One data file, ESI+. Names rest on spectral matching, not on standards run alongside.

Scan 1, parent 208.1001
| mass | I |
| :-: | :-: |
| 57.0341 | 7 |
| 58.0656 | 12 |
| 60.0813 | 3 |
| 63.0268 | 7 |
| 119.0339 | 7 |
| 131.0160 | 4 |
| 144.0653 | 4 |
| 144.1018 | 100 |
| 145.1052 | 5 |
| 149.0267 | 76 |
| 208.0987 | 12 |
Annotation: Best ion formula, uncertain: C8H18NO3S+. Observed at 1.9 min.
Peak formulas, by exact mass: 57.0341 = C3H5O+ | 58.0656 = C3H8N+ | 63.0268 = C2H7S+ | 144.0653 = C6H10NO3+ loss of C2H8S | 144.1018 = C7H14NO2+ loss of CH4OS | 149.0267 = C5H9O3S+ loss of C3H9N | 208.0987 = C8H18NO3S+ precursor

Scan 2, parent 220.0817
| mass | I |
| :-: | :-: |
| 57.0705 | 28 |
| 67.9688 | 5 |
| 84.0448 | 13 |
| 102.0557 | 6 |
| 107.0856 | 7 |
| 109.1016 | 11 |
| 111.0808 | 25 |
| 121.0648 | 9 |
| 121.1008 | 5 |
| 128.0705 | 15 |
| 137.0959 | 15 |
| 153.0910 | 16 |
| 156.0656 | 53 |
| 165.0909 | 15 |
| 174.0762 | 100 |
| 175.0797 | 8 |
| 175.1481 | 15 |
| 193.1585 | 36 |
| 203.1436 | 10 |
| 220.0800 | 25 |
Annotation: Ion C8H14NO6+, likely [M+H]+ of C8H13NO6; structure open. Likely class: Carboxylic acids and derivatives. Observed at 2.0 min.
Peak formulas, by exact mass: 57.0705 = C4H9+ | 84.0448 = C4H6NO+ | 102.0557 = C4H8NO2+ | 111.0808 = C7H11O+ | 128.0705 = C6H10NO2+ loss of C2H4O4 | 156.0656 = C7H10NO3+ loss of CH2O2 + H2O | 174.0762 = C7H12NO4+ loss of CH2O2 | 220.0800 = C8H14NO6+ precursor

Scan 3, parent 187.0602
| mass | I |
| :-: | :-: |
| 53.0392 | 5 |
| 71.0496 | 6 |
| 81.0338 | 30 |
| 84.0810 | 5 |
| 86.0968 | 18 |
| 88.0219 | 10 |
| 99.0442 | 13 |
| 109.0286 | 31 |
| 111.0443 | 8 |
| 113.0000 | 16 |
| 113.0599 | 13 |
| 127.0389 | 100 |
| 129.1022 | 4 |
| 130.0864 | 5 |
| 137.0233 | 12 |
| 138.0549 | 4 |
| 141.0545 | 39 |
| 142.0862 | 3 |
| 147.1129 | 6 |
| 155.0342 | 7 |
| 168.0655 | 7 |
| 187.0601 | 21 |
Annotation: Formula only (level 4): C8H10O5, [M+H]+. Observed at 2.2 min.
Peak formulas, by exact mass: 53.0392 = C4H5+ | 71.0496 = C4H7O+ | 81.0338 = C5H5O+ | 99.0442 = C5H7O2+ loss of C3H4O3 | 109.0286 = C6H5O2+ loss of C2H6O3 | 111.0443 = C6H7O2+ loss of C2H4O3 | 113.0599 = C6H9O2+ loss of C2H2O3 | 127.0389 = C6H7O3+ loss of C2H4O2 | 137.0233 = C7H5O3+ loss of CH6O2 | 141.0545 = C7H9O3+ loss of CH2O2 | 155.0342 = C7H7O4+ loss of CH4O | 187.0601 = C8H11O5+ precursor

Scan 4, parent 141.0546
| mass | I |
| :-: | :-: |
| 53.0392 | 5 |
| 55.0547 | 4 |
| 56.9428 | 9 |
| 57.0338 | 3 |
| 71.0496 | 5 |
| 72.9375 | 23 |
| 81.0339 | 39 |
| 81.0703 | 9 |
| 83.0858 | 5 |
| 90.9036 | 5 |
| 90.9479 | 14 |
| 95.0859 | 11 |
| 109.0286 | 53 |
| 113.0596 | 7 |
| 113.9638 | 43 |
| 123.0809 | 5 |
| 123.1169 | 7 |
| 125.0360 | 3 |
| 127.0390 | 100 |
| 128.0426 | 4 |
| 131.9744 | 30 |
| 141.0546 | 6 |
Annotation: Ion formula C7H9O3+; adduct and structure open. Observed at 2.3 min.
Possible structures for C7H8O3 [M+H]+ (probability): 3% COCc1ccc(C=O)o1 | 3% methyl 2-oxabicyclo[3.1.0]hex-3-ene-4-carboxylate, COC(=O)C1=COC2CC12 | 3% methyl 2-methyl-3-oxocyclobutene-1-carboxylate, COC(=O)C1=C(C)C(=O)C1 | 3% methyl 5-oxocyclopentene-1-carboxylate, COC(=O)C1=CCCC1=O | 88% something else
Peak formulas, by exact mass: 53.0392 = C4H5+ loss of C3H4O3 | 55.0547 = C4H7+ loss of C3H2O3 | 71.0496 = C4H7O+ loss of C3H2O2 | 81.0339 = C5H5O+ loss of C2H4O2 | 109.0286 = C6H5O2+ loss of CH4O | 113.0596 = C6H9O2+ loss of CO | 127.0390 = C6H7O3+ loss of CH2 | 141.0546 = C7H9O3+ precursor

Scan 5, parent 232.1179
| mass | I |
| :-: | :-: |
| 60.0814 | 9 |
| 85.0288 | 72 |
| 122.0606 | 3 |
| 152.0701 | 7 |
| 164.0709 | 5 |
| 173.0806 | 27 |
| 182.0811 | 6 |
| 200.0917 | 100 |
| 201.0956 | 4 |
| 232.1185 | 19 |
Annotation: Ion formula C10H18NO5+; adduct and structure open. Observed at 2.4 min.
Peak formulas, by exact mass: 60.0814 = C3H10N+ | 85.0288 = C4H5O2+ | 152.0701 = C8H10NO2+ loss of C2H8O3 | 164.0709 = C9H10NO2+ loss of CH8O3 | 173.0806 = C8H13O4+ loss of C2H5NO | 182.0811 = C9H12NO3+ loss of CH6O2 | 200.0917 = C9H14NO4+ loss of CH4O | 232.1185 = C10H18NO5+ precursor

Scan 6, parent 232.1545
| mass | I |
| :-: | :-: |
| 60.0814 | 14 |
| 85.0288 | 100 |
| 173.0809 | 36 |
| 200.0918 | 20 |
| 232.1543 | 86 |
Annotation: Lipid CAR 4:0 (C11H21NO4, [M+H]+), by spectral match. Branching and the place of the chain on the backbone are not determined. Class: acylcarnitine. Observed at 2.5 min.
Peak formulas, by exact mass: 60.0814 = C3H10N+ | 85.0288 = C4H5O2+ | 173.0809 = C8H13O4+ loss of C3H9N | 232.1543 = C11H22NO4+ precursor

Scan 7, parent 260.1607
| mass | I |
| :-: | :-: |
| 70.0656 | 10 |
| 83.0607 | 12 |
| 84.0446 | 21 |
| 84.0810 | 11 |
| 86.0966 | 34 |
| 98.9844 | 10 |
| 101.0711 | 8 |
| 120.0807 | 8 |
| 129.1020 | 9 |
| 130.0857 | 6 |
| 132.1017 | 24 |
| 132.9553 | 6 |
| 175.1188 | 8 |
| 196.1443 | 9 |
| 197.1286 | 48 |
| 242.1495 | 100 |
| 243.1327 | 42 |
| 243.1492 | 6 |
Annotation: Ion C11H22N3O4+, likely [M+H]+ of C11H21N3O4; structure open. Likely class: Carboxylic acids and derivatives. Observed at 2.7 min.
Possible structures for C11H21N3O4 [M+H]+ (probability): 10% Gln-Ile, CCC(C)C(NC(=O)C(N)CCC(N)=O)C(=O)O | 6% Gln-Leu, CC(C)CC(NC(=O)C(N)CCC(N)=O)C(=O)O | 84% something else
Peak formulas, by exact mass: 70.0656 = C4H8N+ | 83.0607 = C4H7N2+ | 84.0446 = C4H6NO+ | 84.0810 = C5H10N+ | 86.0966 = C5H12N+ | 101.0711 = C4H9N2O+ | 120.0807 = C8H10N+ | 129.1020 = C6H13N2O+ | 130.0857 = C6H12NO2+ | 132.1017 = C6H14NO2+ | 196.1443 = C10H18N3O+ loss of CH2O2 + H2O | 197.1286 = C10H17N2O2+ loss of CH5NO2 | 242.1495 = C11H20N3O3+ loss of H2O

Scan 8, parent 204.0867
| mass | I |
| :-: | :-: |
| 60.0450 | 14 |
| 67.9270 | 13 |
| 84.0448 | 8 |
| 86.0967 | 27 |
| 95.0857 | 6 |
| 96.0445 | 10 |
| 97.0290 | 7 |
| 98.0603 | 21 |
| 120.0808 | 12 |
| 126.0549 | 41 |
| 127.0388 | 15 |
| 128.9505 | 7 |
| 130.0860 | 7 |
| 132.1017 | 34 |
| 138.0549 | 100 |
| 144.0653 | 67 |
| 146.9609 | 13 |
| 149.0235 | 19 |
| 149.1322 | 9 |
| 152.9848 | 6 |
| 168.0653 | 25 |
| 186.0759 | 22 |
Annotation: Ion formula C8H14NO5+; adduct and structure open. Likely class: Organooxygen compounds. Observed at 2.7 min.
Peak formulas, by exact mass: 60.0450 = C2H6NO+ | 84.0448 = C4H6NO+ | 86.0967 = C5H12N+ | 95.0857 = C7H11+ | 96.0445 = C5H6NO+ | 97.0290 = C5H5O2+ | 98.0603 = C5H8NO+ | 126.0549 = C6H8NO2+ loss of C2H6O3 | 127.0388 = C6H7O3+ loss of C2H7NO2 | 130.0860 = C6H12NO2+ loss of C2H2O3 | 132.1017 = C6H14NO2+ loss of C2O3 | 138.0549 = C7H8NO2+ loss of CH6O3 | 144.0653 = C6H10NO3+ loss of C2H4O2 | 168.0653 = C8H10NO3+ loss of 2 H2O | 186.0759 = C8H12NO4+ loss of H2O

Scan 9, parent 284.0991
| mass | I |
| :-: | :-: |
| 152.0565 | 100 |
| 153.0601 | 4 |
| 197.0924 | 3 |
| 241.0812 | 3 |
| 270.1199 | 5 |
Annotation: Ion C10H14N5O5+, likely [M+H]+ of C10H13N5O5; structure open. Observed at 2.9 min.
Possible structures for C10H13N5O5 [M+H]+ (probability): 22% Guanosine, Nc1nc2c(ncn2C2OC(CO)C(O)C2O)c(=O)[nH]1 | 5% Crotonoside, Nc1nc(O)nc2c1ncn2C1OC(CO)C(O)C1O | 73% something else
Peak formulas, by exact mass: 152.0565 = C5H6N5O+

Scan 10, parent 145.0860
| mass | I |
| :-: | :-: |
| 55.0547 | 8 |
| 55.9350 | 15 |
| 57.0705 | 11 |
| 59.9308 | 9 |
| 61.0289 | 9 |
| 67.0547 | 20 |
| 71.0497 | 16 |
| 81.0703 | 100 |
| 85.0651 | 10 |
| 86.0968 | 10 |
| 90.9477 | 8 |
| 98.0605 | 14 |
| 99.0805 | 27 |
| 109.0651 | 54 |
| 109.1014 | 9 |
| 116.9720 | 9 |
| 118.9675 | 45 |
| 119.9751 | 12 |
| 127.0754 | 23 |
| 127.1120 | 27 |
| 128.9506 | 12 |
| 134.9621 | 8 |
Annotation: Ion C7H13O3+, likely [M+H]+ of C7H12O3; structure open. Observed at 3.4 min.
Peak formulas, by exact mass: 55.0547 = C4H7+ loss of C3H6O3 | 57.0705 = C4H9+ loss of C3H4O3 | 61.0289 = C2H5O2+ loss of C5H8O | 67.0547 = C5H7+ loss of C2H6O3 | 71.0497 = C4H7O+ loss of C3H6O2 | 81.0703 = C6H9+ loss of CH2O2 + H2O | 85.0651 = C5H9O+ loss of C2H4O2 | 99.0805 = C6H11O+ loss of CH2O2 | 109.0651 = C7H9O+ loss of 2 H2O | 127.0754 = C7H11O2+ loss of H2O

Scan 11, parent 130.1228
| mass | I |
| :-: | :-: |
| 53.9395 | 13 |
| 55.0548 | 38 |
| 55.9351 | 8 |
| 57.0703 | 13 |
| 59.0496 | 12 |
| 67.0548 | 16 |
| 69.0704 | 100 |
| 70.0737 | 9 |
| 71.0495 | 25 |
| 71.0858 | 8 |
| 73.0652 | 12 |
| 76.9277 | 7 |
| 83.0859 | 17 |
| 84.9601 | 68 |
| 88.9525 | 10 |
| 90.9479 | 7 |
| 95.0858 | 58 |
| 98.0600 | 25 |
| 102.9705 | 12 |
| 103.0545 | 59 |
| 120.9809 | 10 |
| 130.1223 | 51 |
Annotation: Ion formula C7H16NO+; adduct and structure open. Observed at 3.6 min.
Peak formulas, by exact mass: 55.0548 = C4H7+ loss of C3H9NO | 57.0703 = C4H9+ loss of C3H7NO | 59.0496 = C3H7O+ loss of C4H9N | 67.0548 = C5H7+ loss of C2H9NO | 69.0704 = C5H9+ loss of C2H7NO | 71.0495 = C4H7O+ loss of C3H9N | 71.0858 = C5H11+ loss of C2H5NO | 73.0652 = C4H9O+ loss of C3H7N | 83.0859 = C6H11+ loss of CH5NO | 95.0858 = C7H11+ loss of H2O + NH3 | 130.1223 = C7H16NO+ precursor

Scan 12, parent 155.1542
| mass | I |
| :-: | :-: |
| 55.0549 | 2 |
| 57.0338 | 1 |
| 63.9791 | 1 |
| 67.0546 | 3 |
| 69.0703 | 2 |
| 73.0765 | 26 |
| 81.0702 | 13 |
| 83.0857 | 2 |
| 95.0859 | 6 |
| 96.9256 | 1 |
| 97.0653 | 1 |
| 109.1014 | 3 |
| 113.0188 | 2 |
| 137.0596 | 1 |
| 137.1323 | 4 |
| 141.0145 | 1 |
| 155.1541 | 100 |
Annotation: Ion C9H19N2+, likely [M+H]+ of C9H18N2; structure open. Likely class: Organonitrogen compounds. Observed at 3.8 min.
Peak formulas, by exact mass: 55.0549 = C4H7+ | 67.0546 = C5H7+ loss of C4H12N2 | 69.0703 = C5H9+ loss of C4H10N2 | 73.0765 = C3H9N2+ loss of C6H10 | 81.0702 = C6H9+ loss of C3H10N2 | 83.0857 = C6H11+ loss of C3H8N2 | 95.0859 = C7H11+ loss of C2H8N2 | 109.1014 = C8H13+ loss of CH6N2 | 155.1541 = C9H19N2+ precursor

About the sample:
Sample origin: Pavona decussata
MS platform: ThermoTM Q-ExactiveTM mass spectrometer
Preparation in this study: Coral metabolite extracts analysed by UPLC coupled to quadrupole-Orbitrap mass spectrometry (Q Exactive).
This injection: material: coral
Title: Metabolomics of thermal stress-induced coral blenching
